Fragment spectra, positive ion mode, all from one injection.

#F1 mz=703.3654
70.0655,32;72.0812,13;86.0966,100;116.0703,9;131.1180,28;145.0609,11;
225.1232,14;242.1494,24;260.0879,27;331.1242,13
Likely formula C29H50N8O12 ([M+H]+, ion C29H51N8O12+). Elutes at 1.9 min.

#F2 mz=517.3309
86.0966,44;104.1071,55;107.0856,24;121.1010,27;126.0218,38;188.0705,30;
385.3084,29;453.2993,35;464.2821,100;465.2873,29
Likely formula C26H45NO6S ([M+NH4]+, ion C26H49N2O6S+). Elutes at 4.1 min.
Structure candidates for C26H45NO6S [M+NH4]+, most likely first: Taurodeoxycholic acid, CC(CCC(=O)NCCS(=O)(=O)O)C1CCC2C3CCC4CC(O)CCC4(C)C3CC(O)C12C (30%); CC(CCC=O)C1CCC2C3CCC4CC(O)(NCCS(=O)(=O)O)CCC4(C)C3CC(O)C12C (3%); other (67%)

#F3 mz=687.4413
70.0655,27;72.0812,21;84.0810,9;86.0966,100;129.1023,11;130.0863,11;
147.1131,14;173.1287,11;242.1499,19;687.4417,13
Ion formula C31H59N8O9+; adduct and structure open. Elutes at 1.8 min.

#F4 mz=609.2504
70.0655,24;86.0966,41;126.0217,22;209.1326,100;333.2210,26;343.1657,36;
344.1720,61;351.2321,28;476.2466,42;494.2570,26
Likely formula C26H41NO10S2 ([M+NH4]+, ion C26H45N2O10S2+). Elutes at 2.9 min.

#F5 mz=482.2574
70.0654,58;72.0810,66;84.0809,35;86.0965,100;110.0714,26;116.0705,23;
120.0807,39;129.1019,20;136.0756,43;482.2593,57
Likely formula C20H37N5O7 ([M+Na]+, ion C20H37N5NaO7+). Another ion of the same compound would help confirm this. Elutes at 1.9 min.

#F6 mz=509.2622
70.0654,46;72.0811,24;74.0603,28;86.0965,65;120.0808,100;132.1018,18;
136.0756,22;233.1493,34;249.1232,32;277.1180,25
Likely formula C24H36N4O8 ([M+H]+, ion C24H37N4O8+). Elutes at 2.4 min.

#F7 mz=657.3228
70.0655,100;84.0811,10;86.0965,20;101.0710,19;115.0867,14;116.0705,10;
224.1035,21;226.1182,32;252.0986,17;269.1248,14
Likely formula C27H44N8O11 ([M+H]+, ion C27H45N8O11+). Elutes at 1.7 min.

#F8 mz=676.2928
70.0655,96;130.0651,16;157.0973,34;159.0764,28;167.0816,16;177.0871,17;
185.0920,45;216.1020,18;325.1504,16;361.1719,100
Likely formula C30H41N7O11 ([M+H]+, ion C30H42N7O11+). Elutes at 1.8 min.

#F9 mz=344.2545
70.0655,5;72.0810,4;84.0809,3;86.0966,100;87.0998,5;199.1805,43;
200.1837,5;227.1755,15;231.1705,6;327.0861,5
Likely formula C17H33N3O4 ([M+H]+, ion C17H34N3O4+). Elutes at 2.2 min.

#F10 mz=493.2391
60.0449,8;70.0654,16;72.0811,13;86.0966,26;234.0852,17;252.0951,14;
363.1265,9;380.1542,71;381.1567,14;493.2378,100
Likely formula C20H34N6O7 ([M+Na]+, ion C20H34N6NaO7+). Elutes at 1.7 min.
Structure candidates for C20H34N6O7 [M+Na]+, most likely first: CCC(C)C(NC(=O)C(CCC(N)=O)NC(=O)C1CCCN1C(=O)C(N)CC(N)=O)C(=O)O (in silico) (10%); other (90%)

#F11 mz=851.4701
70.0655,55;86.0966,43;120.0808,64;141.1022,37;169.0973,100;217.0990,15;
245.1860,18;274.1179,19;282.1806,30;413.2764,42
Ion formula C43H63N8O10+; adduct and structure open. Elutes at 3.4 min.

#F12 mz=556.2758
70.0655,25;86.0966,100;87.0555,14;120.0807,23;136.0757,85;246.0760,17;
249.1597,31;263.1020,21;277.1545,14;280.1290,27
Likely formula C28H37N5O7 ([M+H]+, ion C28H38N5O7+). Elutes at 2.5 min.
Structure candidates for C28H37N5O7 [M+H]+, most likely first: CCC(C)C(N)C(=O)NC(Cc1ccc(O)cc1)C(=O)NC(CC(N)=O)C(=O)NC(Cc1ccccc1)C(=O)O (in silico) (12%); other (88%)

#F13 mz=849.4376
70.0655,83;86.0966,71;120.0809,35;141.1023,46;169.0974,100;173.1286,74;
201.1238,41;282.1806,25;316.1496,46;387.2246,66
Ion formula C39H61N8O13+; adduct and structure open. Elutes at 3.0 min.

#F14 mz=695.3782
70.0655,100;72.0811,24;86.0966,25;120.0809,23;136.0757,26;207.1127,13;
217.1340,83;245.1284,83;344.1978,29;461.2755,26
Likely formula C36H50N6O8 ([M+H]+, ion C36H51N6O8+). Class: Polypeptides. Elutes at 3.0 min.
Structure candidates for C36H50N6O8 [M+H]+, most likely first: CC(NC(=O)C(N)Cc1ccc(O)cc1)C(=O)N1CCCC1C(=O)NC(Cc1ccccc1)C(=O)NC(C(=O)NC(C(=O)O)C(C)C)C(C)C (in silico) (23%); other (77%)

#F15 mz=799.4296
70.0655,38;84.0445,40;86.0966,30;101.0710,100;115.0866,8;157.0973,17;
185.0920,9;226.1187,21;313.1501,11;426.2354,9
Likely formula C34H58N10O12 ([M+H]+, ion C34H59N10O12+). Elutes at 2.3 min.

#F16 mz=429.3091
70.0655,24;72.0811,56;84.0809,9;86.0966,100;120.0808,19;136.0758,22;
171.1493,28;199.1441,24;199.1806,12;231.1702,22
Likely formula C21H40N4O5 ([M+H]+, ion C21H41N4O5+). Elutes at 2.5 min.

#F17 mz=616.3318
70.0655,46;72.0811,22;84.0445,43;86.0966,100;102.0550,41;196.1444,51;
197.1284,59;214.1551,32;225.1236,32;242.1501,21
Likely formula C26H45N7O10 ([M+H]+, ion C26H46N7O10+). Elutes at 2.1 min.

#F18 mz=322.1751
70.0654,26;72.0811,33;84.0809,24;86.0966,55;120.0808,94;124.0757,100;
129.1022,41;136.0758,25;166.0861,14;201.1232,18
Likely formula C16H23N3O4 ([M+H]+, ion C16H24N3O4+). Elutes at 2.1 min.

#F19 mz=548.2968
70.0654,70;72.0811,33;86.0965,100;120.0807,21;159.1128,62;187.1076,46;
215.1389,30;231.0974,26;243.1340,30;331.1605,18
Likely formula C23H41N5O10 ([M+H]+, ion C23H42N5O10+). Elutes at 1.8 min.
Structure candidates for C23H41N5O10 [M+H]+, most likely first: CC(C)CC(NC(=O)C(NC(=O)C(N)CO)C(C)C)C(=O)NC(CCC(=O)O)C(=O)NC(C(=O)O)C(C)O (in silico) (14%); other (86%)

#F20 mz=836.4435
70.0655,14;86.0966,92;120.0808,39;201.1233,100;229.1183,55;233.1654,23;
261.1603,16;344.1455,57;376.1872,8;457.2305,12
Likely formula C39H61N7O13 ([M+H]+, ion C39H62N7O13+). Class: Polypeptides. Elutes at 3.4 min.

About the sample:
Species: Mus musculus
Instrument: Q Exactive
Study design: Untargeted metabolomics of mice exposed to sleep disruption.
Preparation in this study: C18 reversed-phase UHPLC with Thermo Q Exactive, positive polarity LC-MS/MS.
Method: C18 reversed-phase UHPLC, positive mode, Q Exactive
Treatment: sleep disruption (group not specified)
Strain: C57BL/6N
Project: ONR MouseStudy
